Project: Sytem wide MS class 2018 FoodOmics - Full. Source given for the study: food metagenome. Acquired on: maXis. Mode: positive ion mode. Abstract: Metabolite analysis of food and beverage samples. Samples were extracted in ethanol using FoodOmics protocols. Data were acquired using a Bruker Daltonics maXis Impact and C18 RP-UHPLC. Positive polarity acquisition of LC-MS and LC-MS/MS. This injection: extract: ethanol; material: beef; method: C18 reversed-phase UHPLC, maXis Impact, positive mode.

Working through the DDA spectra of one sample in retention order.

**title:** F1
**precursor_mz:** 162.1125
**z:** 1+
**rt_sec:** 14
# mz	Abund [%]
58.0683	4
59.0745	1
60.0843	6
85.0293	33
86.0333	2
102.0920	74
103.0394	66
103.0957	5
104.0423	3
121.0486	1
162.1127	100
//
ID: Composition C7H16NO3+; not identified further. Estimated probability 1.00.
Annotated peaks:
85.0293 C4H5O2+ loss of C3H11NO
102.0920 C5H12NO+ loss of C2H4O2
103.0394 C4H7O3+ loss of C3H9N
162.1127 C7H16NO3+ (precursor)

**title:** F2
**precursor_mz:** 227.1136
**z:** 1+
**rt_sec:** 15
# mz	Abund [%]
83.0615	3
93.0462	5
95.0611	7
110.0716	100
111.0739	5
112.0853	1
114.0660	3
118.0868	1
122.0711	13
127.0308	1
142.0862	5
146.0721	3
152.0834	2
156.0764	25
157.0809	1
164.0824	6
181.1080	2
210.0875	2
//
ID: [M+H]+, C9H14N4O3, NCCC(O)=NC(Cc1cnc[nH]1)C(=O)O, Carnosine [level 2].
Annotated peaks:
83.0615 C4H7N2+ (piece *Cc1cnc[nH]1)
95.0611 C5H7N2+
110.0716 C5H8N3+ histidine immonium
122.0711 C6H8N3+
146.0721 C8H8N3+ loss of CH7NO3
156.0764 C6H10N3O2+ loss of C3H5NO
164.0824 C8H10N3O+ loss of CH5NO2
181.1080 C8H13N4O+ loss of CH2O2
210.0875 C9H12N3O3+ loss of NH3

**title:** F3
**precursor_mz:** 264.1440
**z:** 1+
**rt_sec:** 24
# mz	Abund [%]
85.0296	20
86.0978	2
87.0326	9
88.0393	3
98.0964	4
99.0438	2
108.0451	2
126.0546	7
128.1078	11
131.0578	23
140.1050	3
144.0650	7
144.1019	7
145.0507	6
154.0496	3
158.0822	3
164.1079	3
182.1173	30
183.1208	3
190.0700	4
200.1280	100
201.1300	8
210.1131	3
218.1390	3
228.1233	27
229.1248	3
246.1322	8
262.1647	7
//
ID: C11H22NO6+; most likely C11H21NO6 as [M+H]+. No structure assigned. Estimated probability 0.98.
Possible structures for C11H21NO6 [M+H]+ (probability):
CC(C)CC(NCC(=O)C(O)C(O)CO)C(=O)O: 19%
CC(C)CC(NCC1(O)OCC(O)C1O)C(=O)O (in silico): 16%
something else: 65%
Annotated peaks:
126.0546 C6H8NO2+
128.1078 C7H14NO+
144.0650 C6H10NO3+
144.1019 C7H14NO2+
145.0507 C6H9O4+
182.1173 C10H16NO2+ loss of CH6O4
200.1280 C10H18NO3+ loss of CH2O2 + H2O
228.1233 C11H18NO4+ loss of 2 H2O

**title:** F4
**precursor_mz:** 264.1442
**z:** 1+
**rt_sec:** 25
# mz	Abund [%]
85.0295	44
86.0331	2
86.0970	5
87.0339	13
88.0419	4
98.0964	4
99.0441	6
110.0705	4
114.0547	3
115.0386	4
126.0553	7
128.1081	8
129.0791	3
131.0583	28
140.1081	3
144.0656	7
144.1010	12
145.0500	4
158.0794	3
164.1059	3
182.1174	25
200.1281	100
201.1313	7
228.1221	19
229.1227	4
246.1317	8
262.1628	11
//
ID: Lipid: CAR 4:0;O2 (C11H21NO6, [M+H]+). The places of the oxygens and of any double bond are not determined.
Annotated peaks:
85.0295 C4H5O2+
86.0970 C5H12N+
99.0441 C5H7O2+
115.0386 C5H7O3+
126.0553 C6H8NO2+
128.1081 C7H14NO+
144.0656 C6H10NO3+
182.1174 C10H16NO2+ loss of CH6O4
200.1281 C10H18NO3+ loss of CH2O2 + H2O

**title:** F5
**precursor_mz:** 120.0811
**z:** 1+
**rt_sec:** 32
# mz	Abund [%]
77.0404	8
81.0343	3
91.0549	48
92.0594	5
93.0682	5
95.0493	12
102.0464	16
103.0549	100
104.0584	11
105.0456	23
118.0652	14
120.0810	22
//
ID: Composition C8H10N+; not identified further. Estimated probability 1.00.
Annotated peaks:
91.0549 C7H7+ loss of CH3N
102.0464 C8H6+•
103.0549 C8H7+ loss of NH3
120.0810 C8H10N+ (precursor)

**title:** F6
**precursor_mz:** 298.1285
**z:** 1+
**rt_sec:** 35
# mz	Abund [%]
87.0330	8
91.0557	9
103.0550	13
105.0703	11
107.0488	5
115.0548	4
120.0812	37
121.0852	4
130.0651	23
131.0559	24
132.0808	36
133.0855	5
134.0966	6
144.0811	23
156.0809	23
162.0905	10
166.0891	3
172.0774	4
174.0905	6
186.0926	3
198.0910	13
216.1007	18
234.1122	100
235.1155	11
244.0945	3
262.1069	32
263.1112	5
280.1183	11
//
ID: C14H20NO6+; most likely C14H19NO6 as [M+H]+. No structure assigned. Estimated probability 0.99.
Possible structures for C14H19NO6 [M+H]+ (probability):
O=C(O)C(Cc1ccccc1)NCC1(O)OCC(O)C1O: 28%
O=CC(NC(Cc1ccccc1)C(=O)O)C(O)C(O)CO (in silico): 5%
O=C(O)C(Cc1ccccc1)N=CC(O)C(O)C(O)CO (in silico): 3%
something else: 64%
Annotated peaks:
103.0550 C8H7+
105.0703 C8H9+
107.0488 C7H7O+
120.0812 C8H10N+
130.0651 C9H8N+
132.0808 C9H10N+
134.0966 C9H12N+
144.0811 C10H10N+
156.0809 C11H10N+
198.0910 C13H12NO+
234.1122 C13H16NO3+ loss of CH2O2 + H2O
262.1069 C14H16NO4+ loss of 2 H2O
280.1183 C14H18NO5+ loss of H2O

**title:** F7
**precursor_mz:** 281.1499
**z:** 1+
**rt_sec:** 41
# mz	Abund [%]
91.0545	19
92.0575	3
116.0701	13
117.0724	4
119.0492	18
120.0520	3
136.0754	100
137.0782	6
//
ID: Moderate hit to Tyrosyl-Valine, CC(C)C(NC(=O)C(N)Cc1ccc(O)cc1)C(=O)O; C14H20N2O4 as [M+H]+. The formula is firmer than the structure.
Annotated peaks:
91.0545 C7H7+
116.0701 C5H10NO2+
119.0492 C8H7O+
136.0754 C8H10NO+

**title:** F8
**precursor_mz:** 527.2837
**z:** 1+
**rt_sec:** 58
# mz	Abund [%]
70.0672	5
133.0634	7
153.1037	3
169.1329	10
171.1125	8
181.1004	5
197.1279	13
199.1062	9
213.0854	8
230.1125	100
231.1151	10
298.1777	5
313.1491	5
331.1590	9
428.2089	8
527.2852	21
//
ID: C23H39N6O8+; most likely C23H38N6O8 as [M+H]+. No structure assigned. Estimated probability 0.99.
Possible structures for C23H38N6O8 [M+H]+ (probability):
CC(C)C(N)C(=O)N1CCCC1C(=O)NC(C(=O)N1CCCC1C(=O)NC(CC(N)=O)C(=O)O)C(C)O (in silico): 20%
something else: 80%
Annotated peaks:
171.1125 C8H15N2O2+
230.1125 C7H14N6O3+•
298.1777 C14H24N3O4+
331.1590 C8H23N6O8+
527.2852 C23H39N6O8+ (precursor)

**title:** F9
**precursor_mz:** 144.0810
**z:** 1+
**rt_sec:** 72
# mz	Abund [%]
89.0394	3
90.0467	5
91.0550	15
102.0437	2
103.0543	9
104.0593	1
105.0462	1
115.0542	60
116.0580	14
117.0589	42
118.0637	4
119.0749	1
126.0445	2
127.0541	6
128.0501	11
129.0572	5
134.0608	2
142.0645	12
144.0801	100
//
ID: Composition C10H10N+; not identified further. Estimated probability 1.00.
Annotated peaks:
89.0394 C7H5+ loss of C3H5N
91.0550 C7H7+ loss of C3H3N
103.0543 C8H7+ loss of C2H3N
115.0542 C9H7+ loss of CH3N
127.0541 C10H7+ loss of NH3
128.0501 C9H6N+ loss of CH4
144.0801 C10H10N+ (precursor)

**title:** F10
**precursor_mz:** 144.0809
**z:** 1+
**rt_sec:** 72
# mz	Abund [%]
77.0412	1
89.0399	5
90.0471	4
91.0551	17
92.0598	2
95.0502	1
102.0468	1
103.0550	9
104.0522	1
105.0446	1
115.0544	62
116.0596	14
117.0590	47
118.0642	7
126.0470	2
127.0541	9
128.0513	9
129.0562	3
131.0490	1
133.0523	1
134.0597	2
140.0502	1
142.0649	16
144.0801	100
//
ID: Composition C10H10N+; not identified further. Estimated probability 1.00.
Annotated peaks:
91.0551 C7H7+ loss of C3H3N
103.0550 C8H7+ loss of C2H3N
115.0544 C9H7+ loss of CH3N
127.0541 C10H7+ loss of NH3
144.0801 C10H10N+ (precursor)

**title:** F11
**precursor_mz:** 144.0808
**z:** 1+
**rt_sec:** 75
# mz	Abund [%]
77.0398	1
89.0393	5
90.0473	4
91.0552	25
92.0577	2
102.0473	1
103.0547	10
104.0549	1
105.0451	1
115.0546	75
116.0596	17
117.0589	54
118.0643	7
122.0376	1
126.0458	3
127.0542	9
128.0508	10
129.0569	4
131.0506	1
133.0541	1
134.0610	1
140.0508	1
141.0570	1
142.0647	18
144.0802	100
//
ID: Composition C10H10N+; not identified further. Estimated probability 1.00.
Annotated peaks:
89.0393 C7H5+ loss of C3H5N
91.0552 C7H7+ loss of C3H3N
103.0547 C8H7+ loss of C2H3N
115.0546 C9H7+ loss of CH3N
127.0542 C10H7+ loss of NH3
144.0802 C10H10N+ (precursor)

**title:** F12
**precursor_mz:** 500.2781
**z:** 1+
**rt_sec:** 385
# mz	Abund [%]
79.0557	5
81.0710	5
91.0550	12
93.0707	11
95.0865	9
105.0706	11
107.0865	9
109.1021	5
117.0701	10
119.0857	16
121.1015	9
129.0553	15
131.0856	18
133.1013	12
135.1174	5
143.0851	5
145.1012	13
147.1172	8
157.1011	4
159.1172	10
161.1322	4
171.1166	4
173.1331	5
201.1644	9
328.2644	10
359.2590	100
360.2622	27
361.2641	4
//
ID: Level 3: LPE 20:5 | C25H42NO7P | [M+H]+.
Annotated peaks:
81.0710 C6H9+
91.0550 C7H7+
93.0707 C7H9+
95.0865 C7H11+
105.0706 C8H9+
107.0865 C8H11+
109.1021 C8H13+
117.0701 C9H9+
119.0857 C9H11+
121.1015 C9H13+
129.0553 C6H9O3+
131.0856 C10H11+
133.1013 C10H13+
135.1174 C10H15+
143.0851 C11H11+
145.1012 C11H13+
147.1172 C11H15+
157.1011 C12H13+
159.1172 C12H15+
161.1322 C12H17+
171.1166 C13H15+
173.1331 C13H17+
201.1644 C15H21+
328.2644 C22H34NO+
359.2590 C23H35O3+

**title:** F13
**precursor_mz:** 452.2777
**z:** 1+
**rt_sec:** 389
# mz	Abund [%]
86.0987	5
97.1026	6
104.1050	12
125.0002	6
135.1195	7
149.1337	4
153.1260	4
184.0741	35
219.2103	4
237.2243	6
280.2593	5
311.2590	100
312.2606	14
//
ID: Composition C21H43NO7P+; not identified further. Estimated probability 1.00.
Annotated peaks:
125.0002 C2H6O4P+
149.1337 C11H17+
219.2103 C16H27+
311.2590 C19H35O3+

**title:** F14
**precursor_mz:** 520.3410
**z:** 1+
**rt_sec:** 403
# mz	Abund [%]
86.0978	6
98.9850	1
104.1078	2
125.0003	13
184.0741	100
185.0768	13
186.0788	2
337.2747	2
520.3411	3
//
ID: Composition C26H51NO7P+; not identified further. Estimated probability 1.00.
Annotated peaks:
125.0003 C2H6O4P+
520.3411 C26H51NO7P+ (precursor)

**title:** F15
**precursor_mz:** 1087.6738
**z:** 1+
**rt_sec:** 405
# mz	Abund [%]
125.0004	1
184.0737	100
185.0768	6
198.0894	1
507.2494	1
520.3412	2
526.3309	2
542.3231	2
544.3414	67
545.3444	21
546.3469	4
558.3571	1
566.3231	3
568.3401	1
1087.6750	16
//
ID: Composition C56H101N2O14P2+; not identified further. Estimated probability 0.95.

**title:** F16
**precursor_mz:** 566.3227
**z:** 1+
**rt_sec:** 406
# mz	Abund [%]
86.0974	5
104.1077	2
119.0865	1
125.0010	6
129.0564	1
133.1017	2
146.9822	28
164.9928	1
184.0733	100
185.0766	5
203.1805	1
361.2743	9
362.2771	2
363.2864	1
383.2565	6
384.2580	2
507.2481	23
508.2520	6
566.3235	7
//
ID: Composition C28H50NNaO7P+; not identified further. Estimated probability 1.00.
Annotated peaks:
86.0974 C5H12N+
146.9822 C2H5NaO4P+
361.2743 C23H37O3+
507.2481 C25H41NaO7P+ loss of C3H9N
566.3235 C28H50NNaO7P+ (precursor)

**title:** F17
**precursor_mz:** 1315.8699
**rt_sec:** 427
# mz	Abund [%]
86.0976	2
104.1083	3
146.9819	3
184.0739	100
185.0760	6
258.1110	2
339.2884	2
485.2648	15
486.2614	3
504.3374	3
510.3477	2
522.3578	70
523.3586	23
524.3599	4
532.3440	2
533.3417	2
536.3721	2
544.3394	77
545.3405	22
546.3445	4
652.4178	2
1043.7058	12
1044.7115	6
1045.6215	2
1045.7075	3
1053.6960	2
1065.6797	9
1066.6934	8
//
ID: No confident match or formula.

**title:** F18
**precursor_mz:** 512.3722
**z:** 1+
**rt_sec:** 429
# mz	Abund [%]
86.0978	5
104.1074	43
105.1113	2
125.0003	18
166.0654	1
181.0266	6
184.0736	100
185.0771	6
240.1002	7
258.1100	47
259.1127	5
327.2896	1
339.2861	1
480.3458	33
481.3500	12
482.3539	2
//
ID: C25H55NO7P+; most likely C25H54NO7P as [M+H]+. No structure assigned. Estimated probability 0.97.
Possible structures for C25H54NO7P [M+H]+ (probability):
1-O-(2-methoxyhexadecyl)-glycerol-3-phosphocholine, CCCCCCCCCCCCCCC(COCC(O)COP(=O)([O-])OCC[N+](C)(C)C)OC: 23%
CCCCCCCCCCCCCCCC(OC)OCC(O)COP(=O)([O-])OCC[N+](C)(C)C (in silico): 13%
something else: 64%
Annotated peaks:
104.1074 C5H14NO+
125.0003 C2H6O4P+
181.0266 C5H10O5P+
240.1002 C8H19NO5P+
258.1100 C8H21NO6P+
480.3458 C24H51NO6P+ loss of CH4O

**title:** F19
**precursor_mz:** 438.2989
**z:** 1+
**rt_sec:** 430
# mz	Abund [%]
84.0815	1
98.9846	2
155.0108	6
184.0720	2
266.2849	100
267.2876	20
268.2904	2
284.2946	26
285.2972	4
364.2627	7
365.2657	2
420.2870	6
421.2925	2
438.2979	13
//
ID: C21H44NO6P, seen as [M+H]+: LPE O-16:1.
Annotated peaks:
84.0815 C5H10N+
98.9846 H4O4P+
155.0108 C3H8O5P+
266.2849 C18H36N+
284.2946 C18H38NO+
364.2627 C18H39NO4P+ loss of C3H6O2
420.2870 C21H43NO5P+ loss of H2O
438.2979 C21H45NO6P+ (precursor)

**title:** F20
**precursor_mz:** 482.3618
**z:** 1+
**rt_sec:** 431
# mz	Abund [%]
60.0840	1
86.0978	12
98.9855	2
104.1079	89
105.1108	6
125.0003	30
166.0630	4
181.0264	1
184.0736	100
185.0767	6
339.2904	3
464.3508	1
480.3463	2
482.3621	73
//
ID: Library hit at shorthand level: LPC O-16:0 | C24H52NO6P | [M+H]+.
Annotated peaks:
104.1079 C5H14NO+
125.0003 C2H6O4P+
166.0630 C5H13NO3P+
482.3621 C24H53NO6P+ (precursor)

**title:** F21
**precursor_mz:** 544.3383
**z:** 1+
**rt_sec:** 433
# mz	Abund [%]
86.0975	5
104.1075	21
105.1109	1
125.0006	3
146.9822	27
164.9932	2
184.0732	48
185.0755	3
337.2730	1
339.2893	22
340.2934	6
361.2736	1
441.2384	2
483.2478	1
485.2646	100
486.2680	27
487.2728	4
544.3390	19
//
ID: C26H52NNaO7P+; most likely C26H52NO7P as [M+Na]+. No structure assigned. Likely class: Glycerophospholipids. Estimated probability 1.00.
Annotated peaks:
86.0975 C5H12N+
104.1075 C5H14NO+
146.9822 C2H5NaO4P+
485.2646 C23H43NaO7P+ loss of C3H9N
544.3390 C26H52NNaO7P+ (precursor)

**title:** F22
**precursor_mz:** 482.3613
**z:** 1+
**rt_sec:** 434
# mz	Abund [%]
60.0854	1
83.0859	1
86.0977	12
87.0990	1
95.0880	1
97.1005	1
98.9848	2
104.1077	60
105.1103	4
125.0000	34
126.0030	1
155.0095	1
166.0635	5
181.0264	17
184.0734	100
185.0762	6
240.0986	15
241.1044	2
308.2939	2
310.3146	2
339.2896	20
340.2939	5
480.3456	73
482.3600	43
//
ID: C24H52NO6P, [M+H]+: LPC O-16:0 or an isomer (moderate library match).
Annotated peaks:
98.9848 H4O4P+
104.1077 C5H14NO+
125.0000 C2H6O4P+
166.0635 C5H13NO3P+
482.3600 C24H53NO6P+ (precursor)
